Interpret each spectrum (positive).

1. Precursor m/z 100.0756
100.076 = 100 precursor; 56.050 = 13 C3H6N+ loss of C2H4O
56.965 = 6; 55.055 = 4 C4H7+ loss of CH3NO
82.065 = 4 C5H8N+ loss of H2O; 79.018 = 4
83.049 = 3 C5H7O+ loss of NH3; 57.034 = 2 C3H5O+ loss of C2H5N
82.014 = 2; 72.081 = 2 C4H10N+ loss of CO
-> Composition C5H10NO+; not identified further. May be an in-source fragment. Observed at 0.6 min.

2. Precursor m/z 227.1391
227.139 = 100 precursor; 141.102 = 33 C7H13N2O+ loss of C4H6O2
123.092 = 12 C7H11N2+ loss of C4H8O3; 87.044 = 9 C4H7O2+ loss of C7H12N2O
130.086 = 2 C6H12NO2+ loss of C5H7NO; 70.065 = 2 C4H8N+ loss of C7H11NO3
142.106 = 1; 209.128 = 1
116.071 = 1; 82.065 = 1
-> Composition C11H19N2O3+; not identified further. Observed at 0.4 min.

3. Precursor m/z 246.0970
138.055 = 100 C7H8NO2+ loss of C3H8O4; 200.128 = 49
86.097 = 31 C5H12N+ loss of C5H4O6; 126.055 = 24 C6H8NO2+ loss of C4H8O4
228.122 = 24; 72.081 = 20 C4H10N+ loss of C6H6O6
168.066 = 19 C8H10NO3+ loss of C2H6O3; 182.117 = 13
84.044 = 10 C4H6NO+ loss of C6H10O5; 129.102 = 9
-> Composition C10H16NO6+; not identified further. Observed at 0.4 min.

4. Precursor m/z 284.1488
266.139 = 100 C14H20NO4+ loss of H2O; 121.065 = 90 C8H9O+ loss of C6H13NO4
146.081 = 17 C6H12NO3+ loss of C8H10O2; 267.142 = 7
284.149 = 5 precursor; 150.091 = 5 C9H12NO+ loss of C5H10O4
122.068 = 4; 99.044 = 3
93.070 = 2; 248.128 = 2
-> Likely formula C14H21NO5 ([M+H]+, ion C14H22NO5+). Observed at 0.6 min.

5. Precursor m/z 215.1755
215.176 = 100 precursor; 128.107 = 27 C7H14NO+ loss of C4H9NO
84.081 = 26 C5H10N+ loss of C6H13NO2; 197.165 = 24 C11H21N2O+ loss of H2O
86.097 = 23 C5H12N+ loss of C6H11NO2; 156.138 = 11 C9H18NO+ loss of C2H5NO
126.091 = 10 C7H12NO+ loss of C4H11NO; 72.045 = 7 C3H6NO+ loss of C8H17NO
138.128 = 6 C9H16N+ loss of C2H7NO2; 70.065 = 4 C4H8N+ loss of C7H15NO2
-> Likely formula C11H22N2O2 ([M+H]+, ion C11H23N2O2+). Likely class: Carboxylic acids and derivatives. Observed at 0.4 min.
Chance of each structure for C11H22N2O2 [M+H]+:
- CCCC(=O)NCCCCCNC(C)=O (in silico), p=0.09
- CC(=O)NCCCCCNC(C)C(C)=O (in silico), p=0.03
- other, p=0.88

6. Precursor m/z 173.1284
114.091 = 100 C6H12NO+ loss of C2H5NO; 131.118 = 50 C6H15N2O+ loss of C2H2O
72.081 = 18 C4H10N+ loss of C4H7NO2; 86.097 = 13 C5H12N+ loss of C3H5NO2
173.128 = 9 precursor; 113.107 = 7 C6H13N2+ loss of C2H4O2
72.045 = 5 C3H6NO+ loss of C5H11NO; 115.095 = 4
156.138 = 3
-> Composition C8H17N2O2+; not identified further. Likely class: Carboxylic acids and derivatives. Observed at 0.5 min.

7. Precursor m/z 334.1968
187.144 = 100 C9H19N2O2+ loss of C5H9NO4; 85.029 = 36 C4H5O2+
86.097 = 32 C5H12N+; 215.139 = 24 C10H19N2O3+ loss of C4H9NO3
137.060 = 23 C8H9O2+ loss of C6H19N3O4; 101.071 = 15 C4H9N2O+
74.060 = 10 C3H8NO+; 140.071 = 9 C7H10NO2+ loss of C7H18N2O4
60.081 = 7 C3H10N+; 150.059 = 7
-> Likely formula C14H27N3O6 ([M+H]+, ion C14H28N3O6+). Likely class: Polypeptides. Observed at 0.6 min.
Chance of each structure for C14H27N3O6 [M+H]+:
- Thr-Leu-Thr, CC(C)CC(NC(=O)C(N)C(C)O)C(=O)NC(C(=O)O)C(C)O, p=0.18
- Thr-Ile-Thr, CCC(C)C(NC(=O)C(N)C(C)O)C(=O)NC(C(=O)O)C(C)O, p=0.11
- other, p=0.71

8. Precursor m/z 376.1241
196.060 = 100 C9H10NO4+ loss of C6H12O6; 179.034 = 72 C9H7O4+ loss of C6H15NO6
178.050 = 71 C9H8NO3+ loss of C6H14O7; 150.055 = 62 C8H8NO2+
182.045 = 54 C8H8NO4+ loss of C7H14O6; 238.071 = 44 C11H12NO5+ loss of C4H10O5
316.102 = 36 C13H18NO8+ loss of C2H4O2; 151.039 = 29 C8H7O3+
256.081 = 26 C11H14NO6+ loss of C4H8O4; 86.096 = 26 C5H12N+
-> Composition C15H22NO10+; not identified further. Observed at 0.7 min.
Chance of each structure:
- CC(=O)NC1C(O)CC(O)(C(=O)O)OC1C(OC(C)=O)C(O)COC(C)=O as [M+H-H2O]+, p=0.09
- CC(=O)NC1C(O)C=C(C(=O)O)OC1C(OC(C)=O)C(O)COC(C)=O as [M+H]+ (in silico), p=0.03
- CC(=O)NC1C(O)CC2(C(=O)O)OC(C(COC(C)=O)OC(C)=O)C1O2 as [M+H]+ (in silico), p=0.03
- other, p=0.85

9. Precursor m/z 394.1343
209.126 = 100; 179.034 = 38 C9H7O4+
196.060 = 35 C9H10NO4+ loss of C6H14O7; 178.050 = 33 C9H8NO3+
182.045 = 30 C8H8NO4+; 316.102 = 22 C13H18NO8+ loss of C2H6O3
238.071 = 20; 150.055 = 19 C8H8NO2+
121.065 = 15 C8H9O+; 151.039 = 14 C8H7O3+
-> Composition C15H24NO11+; not identified further. Observed at 0.7 min.

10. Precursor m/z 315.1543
158.081 = 100 C7H12NO3+ loss of C7H11NO3; 315.154 = 24 precursor
121.065 = 20 C8H9O+ loss of C6H14N2O5; 96.081 = 19 C6H10N+
140.071 = 12 C7H10NO2+ loss of C7H13NO4; 138.091 = 8 C8H12NO+ loss of C6H11NO5
159.085 = 3; 72.045 = 2
167.082 = 2
-> Composition C14H23N2O6+; not identified further. Observed at 0.4 min.

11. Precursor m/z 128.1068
86.097 = 100 C5H12N+ loss of C2H2O; 128.107 = 90 precursor
69.070 = 66 C5H9+ loss of C2H5NO; 72.045 = 28 C3H6NO+ loss of C4H8
60.045 = 23 C2H6NO+ loss of C5H8; 83.049 = 12 C5H7O+ loss of C2H7N
101.060 = 11; 100.024 = 11
86.993 = 8; 55.055 = 7 C4H7+ loss of C3H7NO
-> Composition C7H14NO+; not identified further. May be an in-source fragment. Observed at 0.3 min.

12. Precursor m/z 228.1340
182.092 = 100 C8H12N3O2+ loss of C2H6O; 136.087 = 41 C7H10N3+ loss of C3H8O3
116.071 = 14 C5H10NO2+ loss of C5H8N2O; 86.096 = 10 C5H12N+ loss of C5H6N2O3
183.096 = 4; 70.065 = 3
121.065 = 3
-> Best ion formula, uncertain: C10H18N3O3+. Observed at 0.7 min.

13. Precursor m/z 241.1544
241.155 = 100 precursor; 155.082 = 36 C7H11N2O2+ loss of C5H10O
84.081 = 17 C5H10N+ loss of C7H11NO3; 87.044 = 9 C4H7O2+ loss of C8H14N2O
218.088 = 8; 86.096 = 5 C5H12N+ loss of C7H9NO3
152.071 = 5 C8H10NO2+ loss of C4H11NO; 200.077 = 4
58.066 = 3 C3H8N+ loss of C9H13NO3; 196.097 = 3 C10H14NO3+ loss of C2H7N
-> Composition C12H21N2O3+; not identified further. Observed at 0.4 min.

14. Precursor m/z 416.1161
398.106 = 100 C15H21NNaO10+ loss of H2O; 416.116 = 56 precursor
338.084 = 28 C13H17NNaO8+ loss of C2H6O3; 295.078 = 25 C12H16NaO7+ loss of C3H7NO4
116.071 = 15 C5H10NO2+; 235.058 = 14 C10H12NaO5+ loss of C5H11NO6
70.065 = 13 C4H8N+; 89.060 = 13 C4H9O2+
229.155 = 12; 310.089 = 11 C12H17NNaO7+ loss of C3H6O4
-> Likely formula C15H23NO11 ([M+Na]+, ion C15H23NNaO11+). Observed at 0.7 min.
Chance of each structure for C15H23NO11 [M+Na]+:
- CC(=O)NC1C(O)CC(O)(C(=O)O)OC1C(OC(C)=O)C(O)COC(C)=O, p=0.17
- CC(=O)NC1C(O)CC(O)(C(=O)O)OC1C(O)C(COC(C)=O)OC(C)=O, p=0.07
- CC(=O)NC(C(O)CC(=O)C(=O)O)C(O)C(OC(C)=O)C(O)COC(C)=O, p=0.05
- CC(=O)NC1C(C(O)C(O)CO)OC(O)(C(=O)O)C(C(C)=O)(C(C)=O)C1O, p=0.03
- other, p=0.68

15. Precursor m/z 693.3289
129.102 = 100 C6H13N2O+; 84.081 = 31 C5H10N+
138.055 = 30 C7H8NO2+; 218.150 = 27 C9H20N3O3+
490.251 = 21 C20H36N5O9+; 195.113 = 20 C10H15N2O2+
126.055 = 17 C6H8NO2+; 258.145 = 9 C11H20N3O4+
144.066 = 9 C6H10NO3+; 84.045 = 8 C4H6NO+
-> Likely formula C28H48N6O14 ([M+H]+, ion C28H49N6O14+). Likely class: Carboxylic acids and derivatives. Observed at 0.4 min.
Chance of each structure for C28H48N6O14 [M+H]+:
- CC(=O)NC1C(O)OC(CO)C(O)C1OC(C)C(=O)NC(C)C(=O)NC(CCC(=O)NC(CCCCN)C(=O)NC(C)C(=O)O)C(=O)O, p=0.49
- other, p=0.51

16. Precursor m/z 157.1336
140.107 = 100 C8H14NO+ loss of NH3; 139.123 = 81 C8H15N2+ loss of H2O
86.084 = 73; 96.081 = 44 C6H10N+ loss of C2H7NO
157.134 = 39 precursor; 124.100 = 27
86.060 = 27 C4H8NO+ loss of C4H9N; 70.065 = 27 C4H8N+ loss of C4H9NO
98.096 = 26 C6H12N+ loss of C2H5NO; 122.096 = 20 C8H12N+ loss of H2O + NH3
-> Likely formula C8H16N2O ([M+H]+, ion C8H17N2O+). Observed at 0.4 min.

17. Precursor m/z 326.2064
326.207 = 100 precursor; 89.060 = 56
213.124 = 42 C10H17N2O3+ loss of C6H11NO; 70.065 = 38 C4H8N+
133.086 = 25; 86.096 = 21 C5H12N+
110.071 = 16 C5H8N3+; 183.149 = 13 C10H19N2O+ loss of C6H9NO3
211.144 = 10 C11H19N2O2+ loss of C5H9NO2; 116.071 = 10 C5H10NO2+
-> Likely formula C16H27N3O4 ([M+H]+, ion C16H28N3O4+). Observed at 0.7 min.
Chance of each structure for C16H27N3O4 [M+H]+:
- Ile-Pro-Pro, CCC(C)C(N)C(=O)N1CCCC1C(=O)N1CCCC1C(=O)O, p=0.21
- Leu-Pro-Pro, CC(C)CC(N)C(=O)N1CCCC1C(=O)N1CCCC1C(=O)O, p=0.14
- other, p=0.65

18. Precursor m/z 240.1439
73.029 = 100 C3H5O2+ loss of C6H17NO4; 89.060 = 88 C4H9O2+ loss of C5H13NO4
195.123 = 56 C8H19O5+ loss of CH3NO; 133.086 = 40
223.117 = 11 C9H19O6+ loss of NH3; 177.112 = 6 C8H17O4+ loss of CH5NO2
151.097 = 6 C6H15O4+ loss of C3H7NO2; 107.070 = 5 C4H11O3+ loss of C5H11NO3
205.107 = 4; 90.063 = 3
-> Composition C9H22NO6+; not identified further. Likely class: Carboxylic acids and derivatives. Observed at 1.0 min.

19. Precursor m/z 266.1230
248.113 = 100 C10H18NO6+ loss of H2O; 247.137 = 32
122.071 = 31; 182.081 = 29 C9H12NO3+ loss of CH8O4
84.081 = 28 C5H10N+ loss of C5H10O7; 230.103 = 24 C10H16NO5+ loss of 2 H2O
86.096 = 23 C5H12N+ loss of C5H8O7; 266.124 = 22 precursor
98.060 = 17 C5H8NO+ loss of C5H12O6; 116.071 = 15 C5H10NO2+ loss of C5H10O5
-> Likely formula C10H19NO7 ([M+H]+, ion C10H20NO7+). Likely class: Carboxylic acids and derivatives. Observed at 0.3 min.
Chance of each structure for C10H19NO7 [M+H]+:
- 1-[(3-carboxypropyl)amino]-1-deoxy-fructofuranose, O=C(O)CCCNCC1(O)OC(CO)C(O)C1O, p=0.37
- O=C(O)CCCNCC1(O)OCC(O)C(O)C1O, p=0.03
- other, p=0.60

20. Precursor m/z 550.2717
200.139 = 100 C9H18N3O2+; 126.055 = 85 C6H8NO2+
228.134 = 66 C10H18N3O3+; 86.097 = 44 C5H12N+
84.045 = 30 C4H6NO+; 204.087 = 20 C8H14NO5+
183.113 = 16 C9H15N2O2+; 155.118 = 14 C8H15N2O+
138.055 = 10 C7H8NO2+; 141.102 = 8 C7H13N2O+
-> Likely formula C22H39N5O11 ([M+H]+, ion C22H40N5O11+). Observed at 0.5 min.
Chance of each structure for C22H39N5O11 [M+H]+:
- CCC(C)C(NC(=O)C(N)CC(=O)NC1OC(CO)C(O)C(O)C1NC(C)=O)C(=O)NC(C(=O)O)C(C)O (in silico), p=0.08
- CCC(C)C(NC(=O)C(N)CC(N)=O)C(=O)NC(C(=O)O)C(C)OC1OC(CO)C(O)C(O)C1NC(C)=O (in silico), p=0.03
- other, p=0.89

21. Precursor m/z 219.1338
84.081 = 100 C5H10N+ loss of C4H9NO4; 156.102 = 68 C8H14NO2+ loss of CH5NO2
173.128 = 49 C8H17N2O2+ loss of CH2O2; 86.097 = 43 C5H12N+ loss of C4H7NO4
173.092 = 32 C7H13N2O3+ loss of C2H6O; 60.045 = 31 C2H6NO+ loss of C7H13NO3
132.102 = 29 C6H14NO2+ loss of C3H5NO2; 127.087 = 27 C6H11N2O+ loss of C3H8O3
128.071 = 21 C6H10NO2+ loss of C3H9NO2; 219.134 = 16 precursor
-> Likely formula C9H18N2O4 ([M+H]+, ion C9H19N2O4+). Likely class: Carboxylic acids and derivatives. Observed at 0.5 min.

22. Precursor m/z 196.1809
111.092 = 100 C6H11N2+ loss of C5H11N; 86.097 = 84 C5H12N+ loss of C6H10N2
196.181 = 71 precursor; 191.040 = 33
173.030 = 25; 122.068 = 12
100.076 = 10; 121.065 = 9
155.036 = 7; 69.070 = 6 C5H9+ loss of C6H13N3
-> Composition C11H22N3+; not identified further. Another ion of the same compound would help confirm this. Observed at 0.5 min.

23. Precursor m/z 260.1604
86.097 = 100 C5H12N+ loss of C6H10N2O4; 143.118 = 98 C7H15N2O+ loss of C4H7NO3
119.019 = 67; 242.151 = 46 C11H20N3O3+ loss of H2O
197.130 = 46; 132.102 = 31 C6H14NO2+ loss of C5H8N2O2
84.045 = 28 C4H6NO+ loss of C7H16N2O3; 243.134 = 25 C11H19N2O4+ loss of NH3
84.081 = 23 C5H10N+ loss of C6H12N2O4; 171.113 = 19 C8H15N2O2+ loss of C3H7NO2
-> Likely formula C11H21N3O4 ([M+H]+, ion C11H22N3O4+). Observed at 0.6 min.
Chance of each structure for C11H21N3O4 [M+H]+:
- Gln-Ile, CCC(C)C(NC(=O)C(N)CCC(N)=O)C(=O)O, p=0.13
- Gln-Leu, CC(C)CC(NC(=O)C(N)CCC(N)=O)C(=O)O, p=0.04
- other, p=0.83

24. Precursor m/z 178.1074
56.050 = 100 C3H6N+ loss of C4H10O4; 102.055 = 90 C4H8NO2+ loss of C3H8O2
132.102 = 67 C6H14NO2+ loss of CH2O2; 74.060 = 44 C3H8NO+ loss of C4H8O3
178.107 = 24 precursor; 74.024 = 18 C2H4NO2+ loss of C5H12O2
84.044 = 10 C4H6NO+ loss of C3H10O3; 142.086 = 9 C7H12NO2+ loss of 2 H2O
88.039 = 7; 100.076 = 7
-> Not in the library, but it fragments like threonine (CC(O)C(N)C(=O)O) offset by +58.0419 = +C3H6O. 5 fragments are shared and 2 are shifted. Formula C7H15NO4, [M+H]+. The scaffold is a hypothesis. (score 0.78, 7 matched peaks). Observed at 0.3 min.

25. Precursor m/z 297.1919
280.165 = 100 C14H22N3O3+ loss of NH3; 297.190 = 50 precursor
183.113 = 37 C9H15N2O2+ loss of C5H10N2O; 86.097 = 34 C5H12N+
254.186 = 31 C13H24N3O2+ loss of HNCO; 280.119 = 26
192.986 = 26; 191.990 = 24
87.044 = 23 C4H7O2+; 70.065 = 23 C4H8N+
-> Level 4: C14H24N4O3 | [M+H]+. Observed at 0.7 min.

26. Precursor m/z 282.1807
282.181 = 100 precursor; 155.081 = 16 C7H11N2O2+ loss of C7H13NO
86.096 = 10 C5H12N+ loss of C9H12N2O3; 136.076 = 6 C8H10NO+ loss of C6H14N2O2
240.171 = 4 C12H22N3O2+ loss of C2H2O; 128.107 = 4 C7H14NO+ loss of C7H10N2O2
197.128 = 4 C10H17N2O2+ loss of C4H7NO; 89.060 = 3
141.091 = 3 C8H13O2+ loss of C6H11N3O; 69.070 = 2 C5H9+
-> Best ion formula, uncertain: C14H24N3O3+. Observed at 0.7 min.

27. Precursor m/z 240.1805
195.123 = 100 C8H19O5+ loss of C2H7N; 89.060 = 73 C4H9O2+ loss of C6H17NO3
133.086 = 41; 103.039 = 26 C4H7O3+ loss of C6H19NO2
177.112 = 7 C8H17O4+ loss of C2H9NO; 107.070 = 7 C4H11O3+ loss of C6H15NO2
84.081 = 7; 151.097 = 5 C6H15O4+ loss of C4H11NO
196.126 = 4; 177.076 = 3
-> Likely formula C10H22O5 ([M+NH4]+, ion C10H26NO5+). Observed at 0.5 min.
Chance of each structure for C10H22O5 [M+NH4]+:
- 3,6,9,12-Tetraoxatetradecan-1-ol, CCOCCOCCOCCOCCO, p=0.43
- other, p=0.57

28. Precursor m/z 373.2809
187.144 = 100 C9H19N2O2+ loss of C9H18N2O2; 122.096 = 45 C8H12N+
105.070 = 33 C8H9+; 145.134 = 32 C7H17N2O+
128.107 = 25 C7H14NO+; 86.096 = 20 C5H12N+
188.148 = 4; 169.133 = 4
188.074 = 2; 170.063 = 2
-> Composition C18H37N4O4+; not identified further. Likely class: Carboxylic acids and derivatives. Observed at 0.7 min.

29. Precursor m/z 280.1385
262.128 = 100 C11H20NO6+ loss of H2O; 216.123 = 47 C10H18NO4+ loss of CH2O2 + H2O
244.118 = 47 C11H18NO5+ loss of 2 H2O; 196.097 = 39 C10H14NO3+ loss of CH8O4
126.055 = 26 C6H8NO2+ loss of C5H14O5; 138.055 = 25 C7H8NO2+ loss of C4H14O5
72.081 = 18 C4H10N+; 118.086 = 17 C5H12NO2+ loss of C6H10O5
130.086 = 16 C6H12NO2+ loss of C5H10O5; 86.096 = 15 C5H12N+ loss of C6H10O7
-> Likely formula C11H21NO7 ([M+H]+, ion C11H22NO7+). Likely class: Carboxylic acids and derivatives. Observed at 0.4 min.
Chance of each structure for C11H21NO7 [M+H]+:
- N-(1-Deoxy-1-fructosyl)valine, CC(C)C(NCC1(O)OC(CO)C(O)C1O)C(=O)O, p=0.15
- CC(C)C(NCC(=O)C(O)C(O)C(O)CO)C(=O)O, p=0.08
- N-(1-deoxy-fructopyranos-1-yl)-valine betaine, CC(C)C(NCC1(O)OCC(O)C(O)C1O)C(=O)O, p=0.07
- other, p=0.70

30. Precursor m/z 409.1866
188.071 = 100 C11H10NO2+; 205.097 = 29 C11H13N2O2+
146.060 = 20 C9H8NO+; 213.123 = 6 C10H17N2O3+ loss of C12H8N2O
189.074 = 5; 70.065 = 3
144.081 = 3; 159.092 = 3
-> Composition C22H25N4O4+; not identified further. Likely class: Indoles and derivatives. Observed at 0.9 min.
Chance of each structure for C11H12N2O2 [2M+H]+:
- Tryptophan, NC(Cc1c[nH]c2ccccc12)C(=O)O, p=0.30
- other, p=0.70

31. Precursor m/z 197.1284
197.128 = 100 precursor; 111.092 = 59 C6H11N2+ loss of C4H6O2
87.044 = 15 C4H7O2+ loss of C6H10N2; 73.029 = 3 C3H5O2+ loss of C7H12N2
112.095 = 2; 86.097 = 2
-> Composition C10H17N2O2+; not identified further. Observed at 0.6 min.

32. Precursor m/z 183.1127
183.113 = 100 precursor; 97.076 = 82 C5H9N2+ loss of C4H6O2
87.044 = 26 C4H7O2+ loss of C5H8N2; 138.066 = 4
98.079 = 2
-> Likely formula C9H14N2O2 ([M+H]+, ion C9H15N2O2+). Observed at 0.5 min.
Chance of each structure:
- CCCCC1=NCCN=C1C(=O)O as [M+H]+ (in silico), p=0.06
- 2-(3-ethylimidazol-1-ium-1-yl)ethyl acetate, CCn1cc[n+](CCOC(C)=O)c1 as [M]+, p=0.05
- other, p=0.89

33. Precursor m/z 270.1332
121.065 = 100 C8H9O+ loss of C5H11NO4; 252.123 = 77 C13H18NO4+ loss of H2O
132.066 = 17 C5H10NO3+ loss of C8H10O2; 270.133 = 9 precursor
253.126 = 5; 122.068 = 4
93.070 = 3; 72.045 = 2
-> Likely formula C13H19NO5 ([M+H]+, ion C13H20NO5+). Observed at 0.4 min.

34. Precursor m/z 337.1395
188.071 = 100 C11H10NO2+ loss of C5H11NO4; 229.097 = 85 C13H13N2O2+ loss of C3H8O4
302.101 = 64 C16H16NO5+ loss of H2O + NH3; 146.060 = 52 C9H8NO+ loss of C7H13NO5
291.075 = 46 C14H13NO6+•; 120.081 = 33 C8H10N+
130.065 = 30 C9H8N+; 319.129 = 29 C16H19N2O5+ loss of H2O
188.055 = 29 C7H10NO5+ loss of C9H11NO; 156.081 = 28 C11H10N+ loss of C5H11NO6
-> Likely formula C16H20N2O6 ([M+H]+, ion C16H21N2O6+). Observed at 1.0 min.

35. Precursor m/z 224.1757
224.176 = 100 precursor; 111.092 = 36 C6H11N2+ loss of C6H11NO
114.091 = 24 C6H12NO+ loss of C6H10N2; 99.044 = 16
72.081 = 6 C4H10N+ loss of C8H12N2O; 72.045 = 4 C3H6NO+ loss of C9H16N2
85.028 = 3; 121.065 = 3 C8H9O+ loss of C4H13N3
87.044 = 2; 100.047 = 2
-> Composition C12H22N3O+; not identified further. Observed at 0.8 min.

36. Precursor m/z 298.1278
234.113 = 100 C13H16NO3+ loss of CH2O2 + H2O; 262.107 = 98 C14H16NO4+ loss of 2 H2O
280.118 = 94 C14H18NO5+ loss of H2O; 104.071 = 44 C4H10NO2+ loss of C10H10O4
120.081 = 40 C8H10N+ loss of C6H10O6; 103.123 = 31
86.097 = 29 C5H12N+; 87.044 = 19 C4H7O2+
131.058 = 19; 132.081 = 18 C9H10N+ loss of C5H10O6
-> Likely formula C14H19NO6 ([M+H]+, ion C14H20NO6+). Likely class: Carboxylic acids and derivatives. Observed at 0.5 min.
Chance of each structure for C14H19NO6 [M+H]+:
- O=C(O)C(Cc1ccccc1)NCC1(O)OCC(O)C1O, p=0.24
- O=C(O)C(Cc1ccccc1)NCC(=O)C(O)C(O)CO, p=0.19
- other, p=0.57

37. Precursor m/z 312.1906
213.124 = 100 C10H17N2O3+ loss of C5H9NO; 70.065 = 86 C4H8N+
312.191 = 42 precursor; 197.129 = 41 C10H17N2O2+ loss of C5H9NO2
169.134 = 35 C9H17N2O+ loss of C6H9NO3; 72.081 = 21 C4H10N+
116.071 = 21 C5H10NO2+ loss of C10H16N2O2; 210.160 = 15
86.097 = 12; 252.171 = 10
-> [M+H]+ of C15H25N3O4. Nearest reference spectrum Val-pro-pro, O=C(C1CCCN1C(=O)C(N)C(C)C)N1CCCC1C(=O)O; the fit is partial, so an isomer is as likely. Compound class: Organic Polymers > Polypeptides. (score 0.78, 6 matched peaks). Observed at 0.6 min.

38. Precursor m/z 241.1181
241.118 = 100 precursor; 155.081 = 59 C7H11N2O2+ loss of C4H6O2
87.044 = 15 C4H7O2+ loss of C7H10N2O2; 90.055 = 6 C3H8NO2+ loss of C8H9NO2
84.081 = 4 C5H10N+ loss of C6H7NO4; 218.088 = 3
58.066 = 2 C3H8N+ loss of C8H9NO4; 156.085 = 2
196.097 = 2; 128.107 = 2
-> Composition C11H17N2O4+; not identified further. Observed at 0.4 min.

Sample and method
Source: Homo sapiens
Acquired on: Q Exactive
Study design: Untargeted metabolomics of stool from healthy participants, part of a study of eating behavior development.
Sample: clinical group: healthy; extract: ethanol-water (9:1); method: C18 RP-UHPLC, Q Exactive, positive mode; material: stool
Dataset: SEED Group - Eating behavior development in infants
Keywords: Metabolomics
